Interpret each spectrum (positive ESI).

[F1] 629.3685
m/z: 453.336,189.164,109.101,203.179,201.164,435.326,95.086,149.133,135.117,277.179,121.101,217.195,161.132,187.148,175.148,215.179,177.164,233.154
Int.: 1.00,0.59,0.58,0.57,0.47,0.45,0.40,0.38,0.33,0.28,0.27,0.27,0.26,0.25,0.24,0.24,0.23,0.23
assignment: C30H45O3+,C14H21+,C8H13+,C15H23+,C15H21+,C30H43O2+,C7H11+,C11H17+,C10H15+,C17H25O3+,C9H13+,C16H25+,C12H17+,C14H19+,C13H19+,C16H23+,C13H21+,C15H21O2+
ID: The ion is C36H53O9+. tR 5.6 min.

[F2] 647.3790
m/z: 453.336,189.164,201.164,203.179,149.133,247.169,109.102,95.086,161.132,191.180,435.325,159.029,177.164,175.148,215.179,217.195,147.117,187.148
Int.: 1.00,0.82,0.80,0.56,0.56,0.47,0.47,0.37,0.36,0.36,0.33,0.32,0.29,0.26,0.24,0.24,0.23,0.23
assignment: C30H45O3+,C14H21+,C15H21+,C15H23+,C11H17+,C16H23O2+,C8H13+,C7H11+,C12H17+,C14H23+,C30H43O2+,C6H7O5+,C13H21+,C13H19+,C16H23+,C16H25+,C11H15+,C14H19+
ID: The ion is C36H55O10+. tR 5.6 min.

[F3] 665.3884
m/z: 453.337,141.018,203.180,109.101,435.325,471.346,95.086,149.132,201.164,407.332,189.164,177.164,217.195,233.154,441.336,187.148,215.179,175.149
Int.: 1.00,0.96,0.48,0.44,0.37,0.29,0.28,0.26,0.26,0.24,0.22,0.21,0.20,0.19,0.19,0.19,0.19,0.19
assignment: C30H45O3+,C6H5O4+,C15H23+,C8H13+,C30H43O2+,C30H47O4+,C7H11+,C11H17+,C15H21+,C29H43O+,C14H21+,C13H21+,C16H25+,C15H21O2+,C29H45O3+,C14H19+,C16H23+,C13H19+
ID: C36H57O11+; most likely C36H56O11 as [M+H]+. No structure assigned. tR 5.7 min.

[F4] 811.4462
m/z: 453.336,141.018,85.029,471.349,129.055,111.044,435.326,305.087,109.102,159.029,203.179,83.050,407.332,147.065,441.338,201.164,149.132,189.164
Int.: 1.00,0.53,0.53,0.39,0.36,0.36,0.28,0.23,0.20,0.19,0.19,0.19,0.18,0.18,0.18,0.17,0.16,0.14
assignment: C30H45O3+,C6H5O4+,C4H5O2+,C30H47O4+,C6H9O3+,C6H7O2+,C30H43O2+,C12H17O9+,C8H13+,C6H7O5+,C15H23+,C5H7O+,C29H43O+,C6H11O4+,C29H45O3+,C15H21+,C11H17+,C14H21+
ID: C42H67O15+; most likely C42H66O15 as [M+H]+. No structure assigned. tR 5.7 min.

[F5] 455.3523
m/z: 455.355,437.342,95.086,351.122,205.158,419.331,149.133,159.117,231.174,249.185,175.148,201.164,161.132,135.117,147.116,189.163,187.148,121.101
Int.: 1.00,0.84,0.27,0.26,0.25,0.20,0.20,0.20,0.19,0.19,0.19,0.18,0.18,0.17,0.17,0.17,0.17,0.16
assignment: C30H47O3+ (precursor),C30H45O2+ (H2O lost),C7H11+,-,-,C30H43O+ (2 H2O lost),C11H17+,C12H15+,C16H23O+,C16H25O2+,C13H19+,C15H21+,C12H17+,C10H15+,C11H15+,C14H21+,C14H19+,C9H13+
ID: The ion is C30H47O3+. tR 5.7 min.

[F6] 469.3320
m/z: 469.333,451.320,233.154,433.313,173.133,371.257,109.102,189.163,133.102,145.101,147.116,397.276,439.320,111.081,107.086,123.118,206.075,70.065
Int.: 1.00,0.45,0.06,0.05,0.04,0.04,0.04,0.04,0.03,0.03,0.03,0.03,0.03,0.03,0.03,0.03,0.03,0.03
assignment: C30H45O4+ (precursor),C30H43O3+ (H2O lost),C15H21O2+,C30H41O2+ (2 H2O lost),C13H17+,C24H35O3+ (C6H10O lost),C8H13+,C14H21+,C10H13+,C11H13+,-,C26H37O3+ (C4H8O lost),C29H43O3+ (CH2O lost),C7H11O+,C8H11+,C9H15+,-,-
ID: The ion is C30H45O4+. tR 5.7 min.

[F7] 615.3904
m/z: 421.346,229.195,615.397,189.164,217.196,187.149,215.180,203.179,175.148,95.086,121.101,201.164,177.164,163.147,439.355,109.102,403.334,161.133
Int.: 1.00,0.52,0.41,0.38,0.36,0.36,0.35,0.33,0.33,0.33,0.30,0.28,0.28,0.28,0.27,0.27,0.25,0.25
assignment: C30H45O+,C17H25+,C36H55O8+ (precursor),C14H21+,C16H25+,C14H19+,C16H23+,C15H23+,C13H19+,C7H11+,C9H13+,C15H21+,C13H21+,-,-,C8H13+,-,C12H17+
ID: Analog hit: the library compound | CC(=O)OCC1(C)C(OC(C)=O)CCC2(C)CC3CCC4=C(CC(=O)C5C4(C)CCC(OC(C)=O)C5(C)C)CC3(C)CC21 | [M+H]+ | delta +15.9949 | +O. So [M+H]+ of C36H54O8. Reads as an extra oxygen (hydroxylated or oxidized form). Treat the relationship as a lead only. tR 5.8 min.

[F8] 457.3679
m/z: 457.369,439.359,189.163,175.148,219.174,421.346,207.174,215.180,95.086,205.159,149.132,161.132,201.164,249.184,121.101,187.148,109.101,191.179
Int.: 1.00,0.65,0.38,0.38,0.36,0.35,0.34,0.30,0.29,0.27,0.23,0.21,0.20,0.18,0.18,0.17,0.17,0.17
assignment: C30H49O3+ (precursor),C30H47O2+ (H2O lost),-,C13H19+,C15H23O+,C30H45O+ (2 H2O lost),C14H23O+,C16H23+,C7H11+,C14H21O+,C11H17+,C12H17+,C15H21+,-,C9H13+,C14H19+,C8H13+,C14H23+
ID: The ion is C30H49O3+. tR 5.8 min.

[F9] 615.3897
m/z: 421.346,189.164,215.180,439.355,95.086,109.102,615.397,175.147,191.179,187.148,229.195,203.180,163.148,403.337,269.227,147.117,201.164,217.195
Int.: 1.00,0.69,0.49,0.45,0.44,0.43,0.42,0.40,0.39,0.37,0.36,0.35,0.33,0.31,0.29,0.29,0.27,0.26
assignment: C30H45O+,C14H21+,C16H23+,-,C7H11+,C8H13+,C36H55O8+ (precursor),-,C14H23+,C14H19+,C17H25+,C15H23+,C12H19+,-,-,C11H15+,C15H21+,C16H25+
ID: Level 3: related to the [M+H]+ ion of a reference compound, CC(=O)OCC1(C)C(OC(C)=O)CCC2(C)CC3CCC4C(=CC(=O)C5C(C)(C)C(OC(C)=O)CCC45C)CC3(C)CC21, with +O (+15.9949 Da). So [M+H]+ of C36H54O8. Most simply an extra oxygen (hydroxylated or oxidized form), position undetermined. Treat the relationship as a lead only. tR 5.8 min.

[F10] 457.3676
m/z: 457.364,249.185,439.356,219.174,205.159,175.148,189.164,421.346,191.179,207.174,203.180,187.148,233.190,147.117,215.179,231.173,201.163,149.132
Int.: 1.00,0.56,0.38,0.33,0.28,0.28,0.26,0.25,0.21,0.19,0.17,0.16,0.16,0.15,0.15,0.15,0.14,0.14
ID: No confident match or formula. tR 5.8 min.

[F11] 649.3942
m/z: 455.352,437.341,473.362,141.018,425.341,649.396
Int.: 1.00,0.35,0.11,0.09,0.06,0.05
assignment: C30H47O3+,C30H45O2+,C30H49O4+,C6H5O4+,C29H45O2+,C36H57O10+ (precursor)
ID: C36H57O10+; most likely C36H56O10 as [M+H]+. No structure assigned. tR 5.9 min.

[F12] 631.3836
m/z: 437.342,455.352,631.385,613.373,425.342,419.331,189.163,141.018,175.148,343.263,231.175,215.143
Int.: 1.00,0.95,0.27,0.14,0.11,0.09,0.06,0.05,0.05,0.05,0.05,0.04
assignment: C30H45O2+,C30H47O3+,C36H55O9+ (precursor),C36H53O8+ (H2O lost),C29H45O2+,C30H43O+,C14H21+,C6H5O4+,C13H19+,C23H35O2+,C16H23O+,C15H19O+
ID: The ion is C36H55O9+. tR 5.9 min.

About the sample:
Source: Lathyrus sativus
MS platform: Orbitrap Fusion
This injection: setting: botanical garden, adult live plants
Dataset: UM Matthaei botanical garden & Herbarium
